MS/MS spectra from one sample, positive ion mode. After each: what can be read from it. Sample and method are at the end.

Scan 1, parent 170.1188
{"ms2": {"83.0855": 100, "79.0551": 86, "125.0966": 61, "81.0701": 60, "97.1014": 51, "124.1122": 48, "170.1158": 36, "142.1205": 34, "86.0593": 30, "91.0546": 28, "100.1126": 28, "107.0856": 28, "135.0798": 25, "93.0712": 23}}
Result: Ion formula C9H16NO2+; adduct and structure open. RT = 2.4 min.
Ranked candidates for C9H17NO3 [M+H-H2O]+: 10% 9-amino-9-oxononanoic acid, NC(=O)CCCCCCCC(=O)O; 90% other

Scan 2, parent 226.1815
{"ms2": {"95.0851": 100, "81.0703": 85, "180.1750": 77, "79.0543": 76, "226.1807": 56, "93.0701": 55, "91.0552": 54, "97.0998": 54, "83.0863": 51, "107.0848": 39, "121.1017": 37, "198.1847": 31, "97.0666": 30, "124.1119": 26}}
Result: Level 3: related to the [M+H-H2O]+ ion of Brassylic acid, O=C(O)CCCCCCCCCCCC(=O)O, with +HN -O (-0.9840 Da). (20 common, 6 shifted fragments) Ion formula C13H24NO2+. Treat the relationship as a lead only. RT = 2.8 min

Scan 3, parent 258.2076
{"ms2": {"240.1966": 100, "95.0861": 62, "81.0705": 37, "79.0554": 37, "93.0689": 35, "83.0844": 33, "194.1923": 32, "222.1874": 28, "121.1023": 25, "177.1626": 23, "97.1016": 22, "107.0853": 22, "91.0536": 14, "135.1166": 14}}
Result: Likely formula C14H27NO3 ([M+H]+, ion C14H28NO3+). Likely class: Fatty Acyls. RT = 3.0 min.
Ranked candidates for C14H27NO3 [M+H]+: 12% 14-amino-14-oxotetradecanoic acid, NC(=O)CCCCCCCCCCCCC(=O)O (in silico); 6% 14-amino-7-oxotetradecanoic acid, NCCCCCCCC(=O)CCCCCC(=O)O; 82% other

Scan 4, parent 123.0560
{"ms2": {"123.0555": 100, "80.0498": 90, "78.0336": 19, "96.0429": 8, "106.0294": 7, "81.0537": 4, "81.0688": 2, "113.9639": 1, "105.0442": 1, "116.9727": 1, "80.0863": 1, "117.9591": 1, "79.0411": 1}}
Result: Fragments: 96.0429 C5H6NO+, 80.0498 C5H6N+, 78.0336 C5H4N+. [M+H]+ of C6H6N2O: Nicotinamide, NC(=O)c1cccnc1. Likely class: Pyridines and derivatives. RT = 3.3 min.
Ranked candidates for C6H6N2O [M+H]+: 90% Nicotinamide, NC(=O)c1cccnc1; 10% other

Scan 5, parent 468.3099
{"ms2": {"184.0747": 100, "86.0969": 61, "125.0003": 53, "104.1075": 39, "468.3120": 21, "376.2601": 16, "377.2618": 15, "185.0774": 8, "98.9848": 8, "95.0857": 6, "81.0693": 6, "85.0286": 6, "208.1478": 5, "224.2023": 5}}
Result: Peaks explained: 376.2601 C19H39NO4P+, 125.0003 C2H6O4P+, 104.1075 C5H14NO+, 98.9848 H4O4P+, 95.0857 C7H11+, 86.0969 C5H12N+. Fragments are those of a lysophosphatidylcholine. Mass fits LPC 14:0, C22H46NO7P, as [M+H]+. RT = 3.5 min

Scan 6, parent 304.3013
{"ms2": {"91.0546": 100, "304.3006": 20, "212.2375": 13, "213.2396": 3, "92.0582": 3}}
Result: Benzododecinium, CCCCCCCCCCCC[N+](C)(C)Cc1ccccc1 or a close isomer (C21H38N, [M]+). Likely class: Benzene and substituted derivatives. RT = 3.6 min.
Ranked candidates for C21H38N [M]+: 96% Benzododecinium, CCCCCCCCCCCC[N+](C)(C)Cc1ccccc1; 4% other

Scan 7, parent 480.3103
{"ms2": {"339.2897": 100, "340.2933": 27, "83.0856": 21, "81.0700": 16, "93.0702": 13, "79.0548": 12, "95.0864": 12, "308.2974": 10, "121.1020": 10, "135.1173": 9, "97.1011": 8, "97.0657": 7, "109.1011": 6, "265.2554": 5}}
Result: LPE 18:1, C23H46NO7P, [M+H]+; lysophosphatidylethanolamine by its class-specific fragments. RT = 3.8 min

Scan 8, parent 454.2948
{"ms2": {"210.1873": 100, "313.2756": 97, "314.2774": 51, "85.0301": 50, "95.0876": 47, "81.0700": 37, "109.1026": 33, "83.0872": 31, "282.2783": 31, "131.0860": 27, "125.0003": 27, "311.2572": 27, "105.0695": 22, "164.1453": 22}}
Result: [M+H]+ of LPE 16:0, C21H44NO7P (rule-based lipid annotation). RT = 3.8 min

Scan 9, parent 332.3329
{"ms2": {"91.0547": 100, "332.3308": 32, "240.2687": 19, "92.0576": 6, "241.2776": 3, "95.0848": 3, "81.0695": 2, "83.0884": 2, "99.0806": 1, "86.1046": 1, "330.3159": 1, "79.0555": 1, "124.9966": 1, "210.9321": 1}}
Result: Benzyl-dimethyl-tetradecylammonium, CCCCCCCCCCCCCC[N+](C)(C)Cc1ccccc1 or a close isomer (C23H42N, [M]+). Likely class: Benzene and substituted derivatives. RT = 4.0 min.
Ranked candidates for C23H42N [M]+: 93% Benzyl-dimethyl-tetradecylammonium, CCCCCCCCCCCCCC[N+](C)(C)Cc1ccccc1; 7% other

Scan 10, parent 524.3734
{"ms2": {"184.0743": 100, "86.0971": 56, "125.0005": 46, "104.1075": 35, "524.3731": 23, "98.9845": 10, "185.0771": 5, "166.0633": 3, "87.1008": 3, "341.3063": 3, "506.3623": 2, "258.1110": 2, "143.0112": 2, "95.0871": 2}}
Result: Fragment formulas: 125.0005 C2H6O4P+, 86.0971 C5H12N+. Lipid: LPC 18:0 (C26H54NO7P, [M+H]+). RT = 4.2 min

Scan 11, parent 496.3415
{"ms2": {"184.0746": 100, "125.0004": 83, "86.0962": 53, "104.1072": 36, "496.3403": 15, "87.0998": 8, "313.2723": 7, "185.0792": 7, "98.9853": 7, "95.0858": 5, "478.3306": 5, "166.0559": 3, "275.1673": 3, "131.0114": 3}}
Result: LPC 16:0, C24H50NO7P, [M+H]+; lysophosphatidylcholine by its class-specific fragments. RT = 4.3 min

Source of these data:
Source: Mus musculus
Instrument: maXis
Sample: material: footpad tissue
Study: Molecular changes associated with cutaneous leishmaniasis
Repository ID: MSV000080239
